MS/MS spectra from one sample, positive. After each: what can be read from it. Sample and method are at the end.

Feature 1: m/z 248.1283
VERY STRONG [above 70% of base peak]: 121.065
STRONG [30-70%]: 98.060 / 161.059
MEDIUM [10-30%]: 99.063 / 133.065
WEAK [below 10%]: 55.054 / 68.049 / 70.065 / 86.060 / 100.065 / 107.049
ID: Likely formula C14H17NO3 ([M+H]+, ion C14H18NO3+). Confidence 0.71. tR 6.7 min.
Peak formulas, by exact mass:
  m/z 70.065 C4H8N+
  m/z 98.060 C5H8NO+
  m/z 121.065 C8H9O+
  m/z 133.065 C9H9O+
  m/z 161.059 C10H9O2+ (C4H9NO lost)

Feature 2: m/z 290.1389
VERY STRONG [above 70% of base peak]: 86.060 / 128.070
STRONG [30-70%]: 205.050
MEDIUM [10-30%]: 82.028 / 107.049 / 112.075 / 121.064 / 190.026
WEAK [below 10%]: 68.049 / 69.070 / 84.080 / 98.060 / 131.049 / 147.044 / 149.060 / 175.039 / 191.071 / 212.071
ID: Likely formula C16H19NO4 ([M+H]+, ion C16H20NO4+). Confidence 0.95. tR 6.7 min.
Peak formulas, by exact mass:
  m/z 68.049 C4H6N+
  m/z 69.070 C5H9+
  m/z 82.028 C4H4NO+
  m/z 84.080 C5H10N+
  m/z 86.060 C4H8NO+
  m/z 98.060 C5H8NO+
  m/z 107.049 C7H7O+
  m/z 112.075 C6H10NO+
  m/z 121.064 C8H9O+
  m/z 128.070 C6H10NO2+
  m/z 131.049 C9H7O+
  m/z 147.044 C9H7O2+
  m/z 149.060 C9H9O2+
  m/z 190.026 C10H6O4+•
  m/z 205.050 C11H9O4+ (C5H11N lost)
Candidates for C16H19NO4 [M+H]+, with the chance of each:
  COc1cc2c(cc1C=CC(=O)N1CCCCC1)OCO2: 0.20
  COc1cc(C=CC(=O)N2CCCCC2)cc2c1OCO2: 0.06
  none of these: 0.74

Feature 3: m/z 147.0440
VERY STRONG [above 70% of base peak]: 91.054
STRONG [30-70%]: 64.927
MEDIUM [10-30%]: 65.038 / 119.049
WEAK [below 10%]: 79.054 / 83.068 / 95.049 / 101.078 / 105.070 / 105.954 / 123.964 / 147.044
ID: The ion is C9H7O2+. May be an in-source fragment. Confidence 1.00. tR 6.7 min.
Peak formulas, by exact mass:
  m/z 65.038 C5H5+ (C4H2O2 lost)
  m/z 91.054 C7H7+ (C2O2 lost)
  m/z 119.049 C8H7O+ (CO lost)
  m/z 147.044 C9H7O2+ (precursor)

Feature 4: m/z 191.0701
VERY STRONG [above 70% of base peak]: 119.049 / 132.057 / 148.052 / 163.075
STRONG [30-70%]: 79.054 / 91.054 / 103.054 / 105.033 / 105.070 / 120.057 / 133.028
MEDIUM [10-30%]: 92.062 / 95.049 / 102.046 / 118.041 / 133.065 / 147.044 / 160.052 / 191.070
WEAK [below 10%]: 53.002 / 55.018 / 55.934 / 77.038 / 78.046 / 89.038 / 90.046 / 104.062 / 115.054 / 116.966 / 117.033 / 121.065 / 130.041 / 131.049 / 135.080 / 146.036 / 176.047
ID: The ion is C11H11O3+. Class: Cinnamic acids and derivatives. Confidence 1.00. tR 6.8 min.
Peak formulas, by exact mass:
  m/z 77.038 C6H5+
  m/z 79.054 C6H7+
  m/z 89.038 C7H5+
  m/z 91.054 C7H7+
  m/z 92.062 C7H8+•
  m/z 95.049 C6H7O+ (C5H4O2 lost)
  m/z 102.046 C8H6+•
  m/z 103.054 C8H7+ (C3H4O3 lost)
  m/z 105.033 C7H5O+ (C4H6O2 lost)
  m/z 105.070 C8H9+ (C3H2O3 lost)
  m/z 117.033 C8H5O+ (C3H6O2 lost)
  m/z 118.041 C8H6O+•
  m/z 119.049 C8H7O+ (C3H4O2 lost)
  m/z 120.057 C8H8O+•
  m/z 131.049 C9H7O+ (C2H4O2 lost)
  m/z 132.057 C9H8O+•
  m/z 133.028 C8H5O2+ (C3H6O lost)
  m/z 133.065 C9H9O+ (C2H2O2 lost)
  m/z 147.044 C9H7O2+ (C2H4O lost)
  m/z 148.052 C9H8O2+•
  m/z 160.052 C10H8O2+•
  m/z 163.075 C10H11O2+ (CO lost)
  m/z 191.070 C11H11O3+ (precursor)

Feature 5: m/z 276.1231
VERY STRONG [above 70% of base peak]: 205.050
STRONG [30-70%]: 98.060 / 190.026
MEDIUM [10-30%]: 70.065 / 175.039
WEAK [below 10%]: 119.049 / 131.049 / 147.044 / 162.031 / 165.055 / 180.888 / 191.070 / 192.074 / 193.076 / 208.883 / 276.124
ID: Likely formula C15H17NO4 ([M+H]+, ion C15H18NO4+). Confidence 0.99. tR 6.8 min.
Peak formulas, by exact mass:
  m/z 70.065 C4H8N+
  m/z 98.060 C5H8NO+
  m/z 119.049 C8H7O+
  m/z 131.049 C9H7O+
  m/z 147.044 C9H7O2+
  m/z 175.039 C10H7O3+
  m/z 190.026 C10H6O4+•
  m/z 205.050 C11H9O4+ (C4H9N lost)
  m/z 276.124 C15H18NO4+ (precursor)
Candidates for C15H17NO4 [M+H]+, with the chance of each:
  COc1cc2c(cc1C=CC(=O)N1CCCC1)OCO2: 0.49
  COc1cc(C=CC(=O)N2CCCC2)cc2c1OCO2: 0.05
  none of these: 0.46

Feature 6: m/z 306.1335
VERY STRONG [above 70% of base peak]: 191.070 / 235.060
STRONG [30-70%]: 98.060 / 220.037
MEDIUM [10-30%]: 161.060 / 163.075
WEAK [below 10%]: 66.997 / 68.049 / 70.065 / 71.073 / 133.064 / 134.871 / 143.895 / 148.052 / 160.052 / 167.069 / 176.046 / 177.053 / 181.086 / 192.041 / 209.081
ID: Likely formula C16H19NO5 ([M+H]+, ion C16H20NO5+). Confidence 0.70. tR 6.8 min.
Peak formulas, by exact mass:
  m/z 70.065 C4H8N+
  m/z 98.060 C5H8NO+
  m/z 133.064 C9H9O+
  m/z 161.060 C10H9O2+
  m/z 163.075 C10H11O2+
  m/z 167.069 C9H11O3+
  m/z 191.070 C11H11O3+
  m/z 209.081 C11H13O4+ (C5H7NO lost)
  m/z 220.037 C11H8O5+•
  m/z 235.060 C12H11O5+ (C4H9N lost)
Candidates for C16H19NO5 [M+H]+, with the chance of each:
  COc1c(C(=O)C=CN(C)C)c(OC)c2ccoc2c1OC: 0.07
  COc1c(C=CC(=O)N2CCCC2)cc2c(c1OC)OCO2: 0.06
  COc1cc(C=CC(=O)N2CCCC2)c(OC)c2c1OCO2: 0.03
  none of these: 0.84

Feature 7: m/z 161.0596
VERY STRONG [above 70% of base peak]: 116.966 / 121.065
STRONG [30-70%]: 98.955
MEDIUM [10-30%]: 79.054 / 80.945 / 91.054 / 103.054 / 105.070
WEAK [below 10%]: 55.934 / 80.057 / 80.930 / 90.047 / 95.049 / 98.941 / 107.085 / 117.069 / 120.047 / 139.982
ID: The ion is C10H9O2+. Confidence 0.95. tR 6.8 min.
Peak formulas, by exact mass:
  m/z 79.054 C6H7+ (C4H2O2 lost)
  m/z 91.054 C7H7+ (C3H2O2 lost)
  m/z 95.049 C6H7O+ (C4H2O lost)
  m/z 103.054 C8H7+ (C2H2O2 lost)
  m/z 105.070 C8H9+ (C2O2 lost)

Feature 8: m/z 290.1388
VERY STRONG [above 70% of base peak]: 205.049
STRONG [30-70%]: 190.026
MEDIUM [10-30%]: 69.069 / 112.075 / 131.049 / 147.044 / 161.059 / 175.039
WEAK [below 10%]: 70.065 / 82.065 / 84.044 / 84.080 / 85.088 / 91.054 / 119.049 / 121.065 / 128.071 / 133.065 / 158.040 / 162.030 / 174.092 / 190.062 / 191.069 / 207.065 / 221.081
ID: The ion is C16H20NO4+. Confidence 1.00. tR 6.8 min.
Peak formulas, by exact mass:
  m/z 69.069 C5H9+
  m/z 84.044 C4H6NO+
  m/z 84.080 C5H10N+
  m/z 112.075 C6H10NO+
  m/z 119.049 C8H7O+
  m/z 131.049 C9H7O+
  m/z 147.044 C9H7O2+
  m/z 161.059 C10H9O2+
  m/z 175.039 C10H7O3+
  m/z 190.026 C10H6O4+•
  m/z 205.049 C11H9O4+ (C5H11N lost)
  m/z 207.065 C11H11O4+ (C5H9N lost)
  m/z 221.081 C12H13O4+ (C4H7N lost)

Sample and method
Species: Piper
MS platform: Orbitrap ID-X
Preparation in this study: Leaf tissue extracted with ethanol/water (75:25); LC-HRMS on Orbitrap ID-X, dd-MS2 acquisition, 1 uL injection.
Material: leaf
Method: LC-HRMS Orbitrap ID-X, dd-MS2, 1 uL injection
Extract: ethanol/water 75:25
Study: Piper Plants LC-HRMS Screening
